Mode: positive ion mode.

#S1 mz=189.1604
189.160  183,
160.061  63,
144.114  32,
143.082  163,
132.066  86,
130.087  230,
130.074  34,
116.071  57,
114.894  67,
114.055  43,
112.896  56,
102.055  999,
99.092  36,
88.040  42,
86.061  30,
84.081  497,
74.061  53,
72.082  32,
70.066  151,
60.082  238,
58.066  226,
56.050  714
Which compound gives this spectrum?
Ion formula C9H21N2O2+; adduct and structure open. It comes off at 0.8 min.
Candidates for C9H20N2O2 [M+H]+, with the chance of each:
  Nepsilon,nepsilon,nepsilon-trimethyllysine, C[N+](C)(C)CCCCC(N)C(=O)[O-]: 0.24
  none of these: 0.76
Peaks:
  189.160 C9H21N2O2+ precursor
  130.087 C6H12NO2+
  116.071 C5H10NO2+
  102.055 C4H8NO2+
  88.040 C3H6NO2+
  84.081 C5H10N+
  74.061 C3H8NO+
  70.066 C4H8N+
  60.082 C3H10N+
  58.066 C3H8N+
  56.050 C3H6N+

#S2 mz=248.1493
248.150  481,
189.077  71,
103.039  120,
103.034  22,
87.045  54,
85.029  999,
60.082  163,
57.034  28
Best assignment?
Fragments are those of a acylcarnitine. Mass fits CAR 4:0;O, C11H21NO5, as [M+H]+. The places of the oxygens and of any double bond are not determined. It comes off at 1.3 min.
Peaks:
  248.150 C11H22NO5+ precursor
  189.077 C8H13O5+
  103.039 C4H7O3+
  87.045 C4H7O2+
  85.029 C4H5O2+
  60.082 C3H10N+

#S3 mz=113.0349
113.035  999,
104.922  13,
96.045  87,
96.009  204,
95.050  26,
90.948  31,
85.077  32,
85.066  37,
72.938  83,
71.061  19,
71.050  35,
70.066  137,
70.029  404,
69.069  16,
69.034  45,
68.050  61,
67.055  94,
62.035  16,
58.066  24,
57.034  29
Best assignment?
C4H5N2O2+; most likely C4H4N2O2 as [M+H]+. No structure assigned. It comes off at 1.4 min.
Candidates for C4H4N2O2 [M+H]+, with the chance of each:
  Uracil, O=c1cc[nH]c(=O)[nH]1: 0.38
  none of these: 0.62
Peaks:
  113.035 C4H5N2O2+ precursor
  96.009 C4H2NO2+
  70.029 C3H4NO+
  57.034 C3H5O+

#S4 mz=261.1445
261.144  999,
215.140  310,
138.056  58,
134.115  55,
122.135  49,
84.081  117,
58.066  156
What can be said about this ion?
Ion formula C11H21N2O5+; adduct and structure open. Likely class: Carboxylic acids and derivatives. It comes off at 1.5 min.
Peaks:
  261.144 C11H21N2O5+ precursor
  215.140 C10H19N2O3+
  138.056 C7H8NO2+
  84.081 C5H10N+
  58.066 C3H8N+

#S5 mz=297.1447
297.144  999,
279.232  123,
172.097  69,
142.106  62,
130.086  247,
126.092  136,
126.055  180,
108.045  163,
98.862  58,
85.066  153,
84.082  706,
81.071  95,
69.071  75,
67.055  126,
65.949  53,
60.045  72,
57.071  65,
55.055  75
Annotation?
Ion formula C14H21N2O5+; adduct and structure open. Likely class: Carboxylic acids and derivatives. It comes off at 1.8 min.
Candidates, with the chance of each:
  CC(=O)NC(CCCC[n+]1ccc(CO)c(O)c1)C(=O)O as [M]+: 0.10
  CC(=O)NC(CCCC[n+]1cc(O)cc(CO)c1)C(=O)O as [M]+: 0.08
  CC(=O)NC(CCCC[n+]1cc([O-])ccc1CO)C(=O)O as [M]+: 0.07
  none of these: 0.75
Peaks:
  297.144 C14H21N2O5+ precursor
  172.097 C8H14NO3+
  130.086 C6H12NO2+
  126.092 C7H12NO+
  126.055 C6H8NO2+
  108.045 C6H6NO+
  85.066 C5H9O+
  84.082 C5H10N+
  81.071 C6H9+
  69.071 C5H9+
  67.055 C5H7+
  60.045 C2H6NO+
  57.071 C4H9+
  55.055 C4H7+

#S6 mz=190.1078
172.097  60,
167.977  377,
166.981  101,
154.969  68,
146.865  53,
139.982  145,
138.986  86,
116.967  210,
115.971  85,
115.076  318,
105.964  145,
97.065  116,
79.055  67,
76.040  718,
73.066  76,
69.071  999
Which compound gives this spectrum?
Ion formula C8H16NO4+; adduct and structure open. Likely class: Carboxylic acids and derivatives. It comes off at 4.2 min.
Peaks:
  172.097 C8H14NO3+
  115.076 C6H11O2+
  97.065 C6H9O+
  79.055 C6H7+
  76.040 C2H6NO2+
  73.066 C4H9O+
  69.071 C5H9+

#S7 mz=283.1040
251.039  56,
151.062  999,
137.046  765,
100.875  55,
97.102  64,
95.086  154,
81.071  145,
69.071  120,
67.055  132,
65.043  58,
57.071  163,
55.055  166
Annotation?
C11H15N4O5+; most likely C11H14N4O5 as [M+H]+. No structure assigned. It comes off at 4.3 min.
Candidates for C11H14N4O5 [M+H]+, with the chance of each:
  6-O-methylinosine, COc1ncnc2c1ncn2C1OC(CO)C(O)C1O: 0.18
  1-Methylinosine, Cn1cnc2c(ncn2C2OC(CO)C(O)C2O)c1=O: 0.03
  none of these: 0.79
Peaks:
  151.062 C6H7N4O+
  137.046 C5H5N4O+
  97.102 C7H13+
  95.086 C7H11+
  81.071 C6H9+
  69.071 C5H9+
  67.055 C5H7+
  57.071 C4H9+
  55.055 C4H7+

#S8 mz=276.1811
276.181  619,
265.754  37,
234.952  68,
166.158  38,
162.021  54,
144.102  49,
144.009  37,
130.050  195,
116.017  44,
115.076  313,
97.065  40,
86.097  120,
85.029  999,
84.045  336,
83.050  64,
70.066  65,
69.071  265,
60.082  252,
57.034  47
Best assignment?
[M+H]+ of CAR 6:0;O, C13H25NO5 (rule-based lipid annotation). It comes off at 4.3 min.
Peaks:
  276.181 C13H26NO5+ precursor
  144.102 C7H14NO2+
  130.050 C5H8NO3+
  115.076 C6H11O2+
  97.065 C6H9O+
  86.097 C5H12N+
  85.029 C4H5O2+
  84.045 C4H6NO+
  83.050 C5H7O+
  70.066 C4H8N+
  69.071 C5H9+
  60.082 C3H10N+
  57.034 C3H5O+

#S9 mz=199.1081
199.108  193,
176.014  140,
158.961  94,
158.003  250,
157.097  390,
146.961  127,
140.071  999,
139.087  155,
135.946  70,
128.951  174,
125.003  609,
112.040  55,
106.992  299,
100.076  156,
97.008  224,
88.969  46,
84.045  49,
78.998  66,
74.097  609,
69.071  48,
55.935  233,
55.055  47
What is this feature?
Ion formula C9H15N2O3+; adduct and structure open. Another ion of the same compound would help confirm this. It comes off at 4.4 min.
Peaks:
  199.108 C9H15N2O3+ precursor
  157.097 C7H13N2O2+
  140.071 C7H10NO2+
  139.087 C7H11N2O+
  112.040 C5H6NO2+
  100.076 C5H10NO+
  84.045 C4H6NO+
  74.097 C4H12N+
  69.071 C5H9+
  55.055 C4H7+

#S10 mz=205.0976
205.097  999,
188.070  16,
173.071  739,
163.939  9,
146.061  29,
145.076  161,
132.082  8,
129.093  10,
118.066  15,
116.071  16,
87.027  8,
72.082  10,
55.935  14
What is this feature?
Ion formula probably C11H13N2O2+. It comes off at 4.6 min.
Peaks:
  205.097 C11H13N2O2+ precursor
  173.071 C10H9N2O+
  145.076 C9H9N2+

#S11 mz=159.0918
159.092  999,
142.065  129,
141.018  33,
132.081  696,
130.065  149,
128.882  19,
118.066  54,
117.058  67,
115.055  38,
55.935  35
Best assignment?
C10H11N2+; most likely C10H10N2 as [M+H]+. No structure assigned. It comes off at 4.6 min.
Candidates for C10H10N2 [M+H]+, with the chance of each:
  1,2,3,4-tetrahydropyrrolo[2,3-b]indole, c1ccc2c3c([nH]c2c1)NCC3: 0.15
  none of these: 0.85
Peaks:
  159.092 C10H11N2+ precursor
  142.065 C10H8N+
  132.081 C9H10N+
  130.065 C9H8N+
  118.066 C8H8N+
  115.055 C9H7+

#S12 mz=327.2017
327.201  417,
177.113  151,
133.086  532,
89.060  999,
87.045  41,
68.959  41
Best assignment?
C14H30O8, seen as [M+H]+; assigned to heptaethylene glycol, OCCOCCOCCOCCOCCOCCOCCO. Likely class: Organooxygen compounds. It comes off at 4.8 min.
Candidates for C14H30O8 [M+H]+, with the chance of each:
  heptaethylene glycol, OCCOCCOCCOCCOCCOCCOCCO: 0.98
  none of these: 0.02
Peaks:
  327.201 C14H31O8+ precursor
  177.113 C8H17O4+ (piece *CCOCCOCCOCCO)
  133.086 C6H13O3+ (piece *CCOCCOCCO)
  89.060 C4H9O2+ (piece *CCOCCO)
  87.045 C4H7O2+

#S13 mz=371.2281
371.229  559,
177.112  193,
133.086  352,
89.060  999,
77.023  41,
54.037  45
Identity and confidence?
C16H34O9, seen as [M+H]+; assigned to Octaethylene glycol, OCCOCCOCCOCCOCCOCCOCCOCCO. Likely class: Organooxygen compounds. It comes off at 4.8 min.
Candidates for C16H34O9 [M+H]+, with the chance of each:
  Octaethylene glycol, OCCOCCOCCOCCOCCOCCOCCOCCO: 0.91
  none of these: 0.09
Peaks:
  371.229 C16H35O9+ precursor
  177.112 C8H17O4+ (piece *CCOCCOCCOCCO)
  133.086 C6H13O3+ (piece *CCOCCOCCO)
  89.060 C4H9O2+ (piece *CCOCCO)
  77.023 C2H5O3+

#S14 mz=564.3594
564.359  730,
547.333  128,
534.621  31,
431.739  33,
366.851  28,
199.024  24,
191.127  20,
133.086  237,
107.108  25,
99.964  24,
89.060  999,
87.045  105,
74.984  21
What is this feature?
C24H50O13, seen as [M+NH4]+; assigned to dodecaethylene glycol, OCCOCCOCCOCCOCCOCCOCCOCCOCCOCCOCCOCCO. Likely class: Organooxygen compounds. It comes off at 5.0 min.
Candidates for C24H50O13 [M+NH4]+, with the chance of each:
  dodecaethylene glycol, OCCOCCOCCOCCOCCOCCOCCOCCOCCOCCOCCOCCO: 0.94
  none of these: 0.06
Peaks:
  564.359 C24H54NO13+ precursor
  133.086 C6H13O3+ (piece *CCOCCOCCO)
  89.060 C4H9O2+ (piece *CCOCCO)
  87.045 C4H7O2+

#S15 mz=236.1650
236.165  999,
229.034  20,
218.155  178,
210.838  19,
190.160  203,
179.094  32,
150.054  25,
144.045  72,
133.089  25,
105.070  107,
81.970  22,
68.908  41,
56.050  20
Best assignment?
C14H22NO2+; most likely C14H21NO2 as [M+H]+. No structure assigned. It comes off at 5.2 min.
Peaks:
  236.165 C14H22NO2+ precursor
  218.155 C14H20NO+
  190.160 C13H20N+
  133.089 C9H11N+•
  105.070 C8H9+
  56.050 C3H6N+

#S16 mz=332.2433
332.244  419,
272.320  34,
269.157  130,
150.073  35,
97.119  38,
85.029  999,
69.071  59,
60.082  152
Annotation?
acylcarnitine; CAR 10:0;O; C17H33NO5; [M+H]+. It comes off at 5.6 min.
Peaks:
  332.244 C17H34NO5+ precursor
  85.029 C4H5O2+
  69.071 C5H9+
  60.082 C3H10N+

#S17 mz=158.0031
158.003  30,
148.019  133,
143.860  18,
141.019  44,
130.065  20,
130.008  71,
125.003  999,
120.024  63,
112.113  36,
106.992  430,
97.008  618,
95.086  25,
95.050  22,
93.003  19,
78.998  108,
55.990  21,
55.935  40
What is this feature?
Unassigned. It comes off at 5.6 min.

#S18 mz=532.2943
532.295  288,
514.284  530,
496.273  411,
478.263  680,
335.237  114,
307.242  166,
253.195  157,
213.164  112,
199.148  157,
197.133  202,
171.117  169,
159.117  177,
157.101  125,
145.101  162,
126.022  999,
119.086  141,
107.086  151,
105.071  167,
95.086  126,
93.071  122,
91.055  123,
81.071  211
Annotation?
C26H46NO8S+; most likely C26H45NO8S as [M+H]+. No structure assigned. Likely class: Steroids and steroid derivatives. It comes off at 5.8 min.
Candidates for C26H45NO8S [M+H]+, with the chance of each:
  CC(CC(O)C(=O)NCCS(=O)(=O)O)C1CCC2C3C(O)CC4CC(O)CCC4(C)C3CC(O)C12C: 0.23
  CC(CC(O)C(=O)NCCS(=O)(=O)O)C1CC(O)C2C3C(O)CC4CC(O)CCC4(C)C3CCC12C: 0.07
  none of these: 0.70
Peaks:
  532.295 C26H46NO8S+ precursor
  496.273 C26H42NO6S+
  335.237 C24H31O+
  213.164 C16H21+
  199.148 C15H19+
  197.133 C15H17+
  171.117 C13H15+
  159.117 C12H15+
  157.101 C12H13+
  145.101 C11H13+
  126.022 C2H8NO3S+
  119.086 C9H11+
  107.086 C8H11+
  105.071 C8H9+
  95.086 C7H11+
  93.071 C7H9+
  91.055 C7H7+
  81.071 C6H9+

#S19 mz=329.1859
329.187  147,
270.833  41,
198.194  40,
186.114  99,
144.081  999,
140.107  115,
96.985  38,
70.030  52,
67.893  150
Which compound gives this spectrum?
C19H25N2O3+; most likely C19H24N2O3 as [M+H]+. No structure assigned. It comes off at 6.0 min.
Peaks:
  329.187 C19H25N2O3+ precursor
  186.114 C9H16NO3+
  144.081 C10H10N+
  140.107 C8H14NO+
  70.030 C3H4NO+

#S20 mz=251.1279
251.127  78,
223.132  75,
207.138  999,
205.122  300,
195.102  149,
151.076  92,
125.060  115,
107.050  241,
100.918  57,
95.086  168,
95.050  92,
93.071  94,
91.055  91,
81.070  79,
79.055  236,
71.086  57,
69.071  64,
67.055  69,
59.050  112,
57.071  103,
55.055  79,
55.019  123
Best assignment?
Ion formula C14H19O4+; adduct and structure open. It comes off at 6.4 min.
Peaks:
  251.127 C14H19O4+ precursor
  207.138 C13H19O2+
  205.122 C13H17O2+
  195.102 C11H15O3+
  151.076 C9H11O2+
  125.060 C7H9O2+
  107.050 C7H7O+
  95.086 C7H11+
  95.050 C6H7O+
  93.071 C7H9+
  91.055 C7H7+
  81.070 C6H9+
  79.055 C6H7+
  71.086 C5H11+
  69.071 C5H9+
  67.055 C5H7+
  59.050 C3H7O+
  57.071 C4H9+
  55.055 C4H7+
  55.019 C3H3O+

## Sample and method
Organism: Mus musculus
Instrument: Q Exactive
Preparation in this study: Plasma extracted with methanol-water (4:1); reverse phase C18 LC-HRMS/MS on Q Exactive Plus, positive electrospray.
Material: blood plasma
Treatment: antibiotics
Method: C18 positive, Q Exactive Plus
Health: healthy
Strain: C57Bl/6j
Extract: methanol-water (4:1)
Title: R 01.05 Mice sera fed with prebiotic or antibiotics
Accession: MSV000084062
